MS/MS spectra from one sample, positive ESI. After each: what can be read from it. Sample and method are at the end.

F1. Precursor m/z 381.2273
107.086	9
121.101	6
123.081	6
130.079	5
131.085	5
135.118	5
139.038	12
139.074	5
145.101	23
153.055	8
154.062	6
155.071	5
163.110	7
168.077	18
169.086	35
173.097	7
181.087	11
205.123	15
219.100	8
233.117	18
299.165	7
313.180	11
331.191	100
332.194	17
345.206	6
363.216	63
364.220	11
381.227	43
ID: Likely formula C21H32O6 ([M+H]+, ion C21H33O6+). It comes off at 2.9 min.
Fragment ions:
  381.227 C21H33O6+ (precursor)
  363.216 C21H31O5+ loss of H2O
  345.206 C21H29O4+ loss of 2 H2O
  331.191 C20H27O4+ loss of CH6O2
  313.180 C20H25O3+ loss of CH8O3
  299.165 C19H23O3+ loss of C2H10O3
  233.117 C14H17O3+ loss of C7H16O3
  205.123 C13H17O2+ loss of C8H16O4
  181.087 C10H13O3+
  173.097 C12H13O+
  169.086 C9H13O3+
  168.077 C9H12O3+•
  155.071 C8H11O3+
  153.055 C8H9O3+
  145.101 C11H13+
  139.074 C8H11O2+
  139.038 C7H7O3+
  131.085 C10H11+
  123.081 C8H11O+
  121.101 C9H13+
  107.086 C8H11+

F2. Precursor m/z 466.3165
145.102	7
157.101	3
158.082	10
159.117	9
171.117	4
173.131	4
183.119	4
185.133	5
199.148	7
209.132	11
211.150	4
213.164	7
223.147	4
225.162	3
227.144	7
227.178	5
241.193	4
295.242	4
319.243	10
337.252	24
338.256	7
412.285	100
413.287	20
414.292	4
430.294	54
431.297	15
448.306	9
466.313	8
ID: C26H43NO6, seen as [M+H]+. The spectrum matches glycocholic acid, CC(CCC(O)=NCC(=O)O)C1CCC2C3C(O)CC4CC(O)CCC4(C)C3CC(O)C12C (MSI level 2). It comes off at 3.0 min.
Fragment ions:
  466.313 C26H44NO6+ (precursor)
  448.306 C26H42NO5+ loss of H2O
  430.294 C26H40NO4+ loss of 2 H2O
  412.285 C26H38NO3+ loss of 3 H2O
  337.252 C24H33O+ loss of C2H11NO5
  319.243 C24H31+ loss of C2H13NO6
  227.144 C16H19O+
  225.162 C17H21+
  223.147 C17H19+
  213.164 C16H21+
  209.132 C16H17+
  199.148 C15H19+
  185.133 C14H17+
  171.117 C13H15+
  159.117 C12H15+
  158.082 C7H12NO3+ (*C(C)CCC(O)=NCC(=O)O)
  157.101 C12H13+

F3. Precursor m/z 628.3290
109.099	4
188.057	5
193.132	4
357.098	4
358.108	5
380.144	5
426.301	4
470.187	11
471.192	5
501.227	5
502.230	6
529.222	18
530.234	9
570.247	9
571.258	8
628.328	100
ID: No confident match or formula. It comes off at 3.1 min.

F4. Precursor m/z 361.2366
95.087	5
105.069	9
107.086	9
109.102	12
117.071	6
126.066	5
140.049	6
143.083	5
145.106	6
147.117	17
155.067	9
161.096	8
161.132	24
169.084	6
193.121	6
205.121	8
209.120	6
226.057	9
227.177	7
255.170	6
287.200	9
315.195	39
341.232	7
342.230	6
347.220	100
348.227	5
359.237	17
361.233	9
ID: Ion formula C22H33O4+; adduct and structure open. It comes off at 3.5 min.
Fragment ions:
  361.233 C22H33O4+ (precursor)
  347.220 C21H31O4+ loss of CH2
  315.195 C20H27O3+ loss of C2H6O
  287.200 C19H27O2+ loss of C3H6O2
  205.121 C13H17O2+ loss of C9H16O2
  193.121 C12H17O2+ loss of C10H16O2
  161.132 C12H17+
  161.096 C11H13O+
  147.117 C11H15+
  117.071 C9H9+
  109.102 C8H13+
  107.086 C8H11+
  105.069 C8H9+

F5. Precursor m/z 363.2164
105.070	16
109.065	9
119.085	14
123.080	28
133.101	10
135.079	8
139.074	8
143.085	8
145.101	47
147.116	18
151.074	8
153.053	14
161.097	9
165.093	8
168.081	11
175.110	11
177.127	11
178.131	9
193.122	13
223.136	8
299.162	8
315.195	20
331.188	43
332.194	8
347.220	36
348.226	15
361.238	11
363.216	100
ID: Ion formula C21H31O5+; adduct and structure open. It comes off at 3.6 min.
Fragment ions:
  363.216 C21H31O5+ (precursor)
  331.188 C20H27O4+ loss of CH4O
  315.195 C20H27O3+ loss of CH4O2
  193.122 C12H17O2+ loss of C9H14O3
  177.127 C12H17O+ loss of C9H14O4
  161.097 C11H13O+
  147.116 C11H15+
  145.101 C11H13+
  143.085 C11H11+
  139.074 C8H11O2+
  133.101 C10H13+
  123.080 C8H11O+
  119.085 C9H11+
  109.065 C7H9O+
  105.070 C8H9+

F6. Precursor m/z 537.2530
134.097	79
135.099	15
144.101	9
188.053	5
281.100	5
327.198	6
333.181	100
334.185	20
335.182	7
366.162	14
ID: Likely formula C29H36N4O4S ([M+H]+, ion C29H37N4O4S+). Class: Carboxylic acids and derivatives. It comes off at 3.6 min.
Structure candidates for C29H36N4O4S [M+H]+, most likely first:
  8% CC(O)C(=O)NC(C(=O)N(C)C(Cc1ccccc1)C(=O)NC(Cc1ccccc1)c1nccs1)C(C)C (in silico)
  4% COCC(=O)NC(C(=O)N(C)C(Cc1ccccc1)C(=O)NC(Cc1ccccc1)c1nccs1)C(C)C (in silico)
  88% not listed
Fragment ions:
  366.162 C21H24N3OS+ loss of C8H13NO3
  335.182 C23H27S+
  333.181 C18H25N2O4+
  327.198 C18H31O3S+
  281.100 C18H17OS+
  188.053 C11H10NS+
  134.097 C9H12N+

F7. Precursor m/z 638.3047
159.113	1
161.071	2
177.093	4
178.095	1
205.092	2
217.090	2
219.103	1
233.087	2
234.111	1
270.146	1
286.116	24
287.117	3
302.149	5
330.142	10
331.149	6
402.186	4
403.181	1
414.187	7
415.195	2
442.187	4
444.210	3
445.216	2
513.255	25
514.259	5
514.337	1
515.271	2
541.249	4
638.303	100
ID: No confident match or formula. It comes off at 5.9 min.

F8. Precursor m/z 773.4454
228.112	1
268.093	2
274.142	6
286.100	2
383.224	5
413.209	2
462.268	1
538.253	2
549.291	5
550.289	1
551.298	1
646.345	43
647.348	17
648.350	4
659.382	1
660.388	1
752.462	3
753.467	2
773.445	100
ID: Likely formula C42H62N4O8 ([M+Na]+, ion C42H62N4NaO8+). Class: Peptidomimetics. It comes off at 6.9 min.
Structure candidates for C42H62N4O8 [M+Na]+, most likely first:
  22% C#CCCCC1OC(=O)C(C(C)CC)N(C)C(=O)C2CCCN2C(=O)C(Cc2ccccc2)OC(=O)C(C(C)CC)N(C)C(=O)C(C(C)C)NC(=O)C1C (in silico)
  78% not listed

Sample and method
Organism: Cyanobacteria
MS platform: maXis
Project: Cyanobacteria Plate 32 33 34
Keywords: cyanobacterial extracts
